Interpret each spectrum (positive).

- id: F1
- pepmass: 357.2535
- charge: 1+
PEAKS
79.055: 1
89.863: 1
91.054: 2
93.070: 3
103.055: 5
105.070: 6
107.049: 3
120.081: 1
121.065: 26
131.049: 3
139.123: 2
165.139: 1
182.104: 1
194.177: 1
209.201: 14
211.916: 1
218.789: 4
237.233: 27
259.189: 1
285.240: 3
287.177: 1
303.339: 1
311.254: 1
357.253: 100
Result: The ion is C22H33N2O2+. Retention time: 3.8 min.
Peak assignments: 79.055: C6H7+; 91.054: C7H7+; 93.070: C7H9+; 103.055: C8H7+; 105.070: C8H9+; 107.049: C7H7O+; 120.081: C8H10N+; 121.065: C8H9O+; 131.049: C9H7O+; 139.123: C8H15N2+; 209.201: C13H25N2+ (loss of C9H8O2); 237.233: C15H29N2+ (loss of C7H4O2); 287.177: C17H23N2O2+ (loss of C5H10); 357.253: precursor

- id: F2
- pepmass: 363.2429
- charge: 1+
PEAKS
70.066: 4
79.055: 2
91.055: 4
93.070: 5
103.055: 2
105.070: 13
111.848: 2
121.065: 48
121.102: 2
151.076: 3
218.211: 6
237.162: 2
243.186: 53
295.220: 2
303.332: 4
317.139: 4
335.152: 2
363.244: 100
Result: Tentative composition C24H31N2O+. Retention time: 3.8 min.
Peak assignments: 70.066: C4H8N+; 79.055: C6H7+; 91.055: C7H7+; 93.070: C7H9+; 103.055: C8H7+; 105.070: C8H9+; 121.065: C8H9O+; 243.186: C16H23N2+ (loss of C8H8O); 363.244: precursor

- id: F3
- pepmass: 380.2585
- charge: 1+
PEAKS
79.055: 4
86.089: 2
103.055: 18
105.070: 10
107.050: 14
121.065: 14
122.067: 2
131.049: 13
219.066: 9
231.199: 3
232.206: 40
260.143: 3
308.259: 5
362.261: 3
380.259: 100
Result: The ion is C25H34NO2+. Retention time: 3.8 min.
Peak assignments: 79.055: C6H7+; 103.055: C8H7+; 105.070: C8H9+; 107.050: C7H7O+; 121.065: C8H9O+; 131.049: C9H7O+; 232.206: C16H26N+ (loss of C9H8O2); 380.259: precursor

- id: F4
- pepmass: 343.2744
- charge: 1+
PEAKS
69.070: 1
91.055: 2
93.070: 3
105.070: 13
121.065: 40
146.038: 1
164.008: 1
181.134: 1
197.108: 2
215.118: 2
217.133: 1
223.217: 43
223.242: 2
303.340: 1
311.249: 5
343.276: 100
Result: The ion is C22H35N2O+. Retention time: 3.8 min.
Peak assignments: 91.055: C7H7+; 93.070: C7H9+; 105.070: C8H9+; 121.065: C8H9O+; 215.118: C13H15N2O+ (loss of C9H20); 223.217: C14H27N2+ (loss of C8H8O); 223.242: C16H31+ (loss of C6H4N2O); 311.249: C21H31N2+ (loss of CH4O); 343.276: precursor

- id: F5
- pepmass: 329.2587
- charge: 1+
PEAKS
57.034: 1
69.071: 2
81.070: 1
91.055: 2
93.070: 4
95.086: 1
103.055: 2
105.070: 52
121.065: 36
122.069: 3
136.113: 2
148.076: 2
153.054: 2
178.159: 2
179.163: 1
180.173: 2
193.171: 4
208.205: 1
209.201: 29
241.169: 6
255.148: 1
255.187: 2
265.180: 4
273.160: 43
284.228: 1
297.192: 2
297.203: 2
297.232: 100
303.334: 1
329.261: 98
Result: The ion is C21H33N2O+. Retention time: 3.8 min.
Peak assignments: 105.070: C8H9+; 121.065: C8H9O+; 209.201: C13H25N2+ (loss of C8H8O); 297.232: C20H29N2+ (loss of CH4O); 329.261: precursor
Structure candidates for C21H32N2O [M+H]+, most likely first: 0.07 CCCC12CN3CC(CCC)(CN(C1)C3c1cccc(C)c1)C2O; 0.05 CCCC12CN3CC(CCC)(CN(C1)C3c1ccccc1C)C2O; 0.05 CCCC12CN3CC(CCC)(CN(C1)C3c1ccc(C)cc1)C2O; 0.83 other

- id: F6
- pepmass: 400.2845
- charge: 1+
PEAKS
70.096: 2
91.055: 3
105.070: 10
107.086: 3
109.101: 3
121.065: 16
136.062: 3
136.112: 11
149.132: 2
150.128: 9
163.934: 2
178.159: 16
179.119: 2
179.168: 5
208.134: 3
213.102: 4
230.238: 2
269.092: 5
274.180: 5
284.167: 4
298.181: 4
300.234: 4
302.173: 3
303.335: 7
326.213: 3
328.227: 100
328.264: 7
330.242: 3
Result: The ion is C25H38NO3+. Retention time: 3.8 min.
Peak assignments: 105.070: C8H9+; 121.065: C8H9O+; 136.112: C9H14N+; 150.128: C10H16N+; 178.159: C12H20N+; 274.180: C17H24NO2+ (loss of C8H14O); 328.227: C21H30NO2+ (loss of C4H8O); 328.264: C22H34NO+ (loss of C3H4O2)

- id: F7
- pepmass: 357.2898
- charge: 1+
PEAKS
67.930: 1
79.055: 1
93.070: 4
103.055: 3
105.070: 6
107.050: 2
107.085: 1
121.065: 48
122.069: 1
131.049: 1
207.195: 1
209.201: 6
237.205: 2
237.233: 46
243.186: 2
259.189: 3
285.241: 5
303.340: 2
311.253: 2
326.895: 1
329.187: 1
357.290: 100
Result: The ion is C23H37N2O+. This ion alone may not settle the call. Retention time: 3.8 min.
Peak assignments: 93.070: C7H9+; 103.055: C8H7+; 105.070: C8H9+; 121.065: C8H9O+; 209.201: C13H25N2+ (loss of C10H12O); 237.233: C15H29N2+ (loss of C8H8O); 357.290: precursor

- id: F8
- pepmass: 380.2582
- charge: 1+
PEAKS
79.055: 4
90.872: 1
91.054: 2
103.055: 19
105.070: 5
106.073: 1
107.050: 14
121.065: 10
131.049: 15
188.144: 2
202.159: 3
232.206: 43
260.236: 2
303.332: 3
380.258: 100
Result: The ion is C25H34NO2+. Retention time: 3.9 min.
Peak assignments: 79.055: C6H7+; 91.054: C7H7+; 103.055: C8H7+; 105.070: C8H9+; 107.050: C7H7O+; 121.065: C8H9O+; 131.049: C9H7O+; 188.144: C13H18N+ (loss of C12H16O2); 202.159: C14H20N+ (loss of C11H14O2); 232.206: C16H26N+ (loss of C9H8O2); 380.258: precursor

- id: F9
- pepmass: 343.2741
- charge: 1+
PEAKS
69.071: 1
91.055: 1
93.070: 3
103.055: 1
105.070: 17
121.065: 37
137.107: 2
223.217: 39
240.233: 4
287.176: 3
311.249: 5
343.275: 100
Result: The ion is C22H35N2O+. Retention time: 3.9 min.
Peak assignments: 93.070: C7H9+; 105.070: C8H9+; 121.065: C8H9O+; 137.107: C8H13N2+; 223.217: C14H27N2+ (loss of C8H8O); 240.233: C15H30NO+ (loss of C7H5N); 311.249: C21H31N2+ (loss of CH4O); 343.275: precursor

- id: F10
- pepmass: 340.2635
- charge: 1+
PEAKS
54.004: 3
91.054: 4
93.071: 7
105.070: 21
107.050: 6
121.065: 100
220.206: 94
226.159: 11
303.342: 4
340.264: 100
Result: C23H34NO+; most likely C23H33NO as [M+H]+. No structure assigned. Retention time: 3.9 min.
Peak assignments: 91.054: C7H7+; 93.071: C7H9+; 105.070: C8H9+; 107.050: C7H7O+; 121.065: C8H9O+; 220.206: C15H26N+ (loss of C8H8O); 226.159: C16H20N+ (loss of C7H14O); 340.264: precursor
Structure candidates for C23H33NO [M+H]+, most likely first: 0.11 Oc1ccc(CCNCCCCCCCCCc2ccccc2)cc1 (in silico); 0.03 CCCCCCCN(CCc1ccccc1)CCc1ccc(O)cc1 (in silico); 0.86 other

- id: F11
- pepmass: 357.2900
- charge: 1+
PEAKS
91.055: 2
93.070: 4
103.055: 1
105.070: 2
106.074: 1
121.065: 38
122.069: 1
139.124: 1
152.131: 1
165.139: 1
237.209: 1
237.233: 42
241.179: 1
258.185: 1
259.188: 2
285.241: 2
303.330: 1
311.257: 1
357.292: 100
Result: The ion is C23H37N2O+. This ion alone may not settle the call. Retention time: 3.9 min.
Peak assignments: 93.070: C7H9+; 105.070: C8H9+; 121.065: C8H9O+; 237.233: C15H29N2+ (loss of C8H8O); 357.292: precursor

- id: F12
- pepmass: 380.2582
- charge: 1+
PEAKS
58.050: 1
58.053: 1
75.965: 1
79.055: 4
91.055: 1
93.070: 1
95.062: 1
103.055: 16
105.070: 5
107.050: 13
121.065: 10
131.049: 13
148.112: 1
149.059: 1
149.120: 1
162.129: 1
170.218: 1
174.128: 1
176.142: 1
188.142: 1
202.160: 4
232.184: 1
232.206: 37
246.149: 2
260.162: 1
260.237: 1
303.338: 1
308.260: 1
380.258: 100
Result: The ion is C25H34NO2+. Retention time: 4.0 min.
Peak assignments: 79.055: C6H7+; 103.055: C8H7+; 105.070: C8H9+; 107.050: C7H7O+; 121.065: C8H9O+; 131.049: C9H7O+; 202.160: C14H20N+ (loss of C11H14O2); 232.206: C16H26N+ (loss of C9H8O2); 246.149: C15H20NO2+ (loss of C10H14); 380.258: precursor

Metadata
Source: Staphylococcus
Acquired on: Q Exactive HF
Preparation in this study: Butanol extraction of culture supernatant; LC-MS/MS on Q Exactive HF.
Study design: Butanol-extracted peptides from bacterial culture supernatants of Staphylococcus were analysed by non-targeted LC-MS/MS. The design includes heterologous expression of an antimicrobial peptide gene cluster and knockouts of individual cluster genes, plus cultures in different media.
Sample metadata: medium: BHI
Title: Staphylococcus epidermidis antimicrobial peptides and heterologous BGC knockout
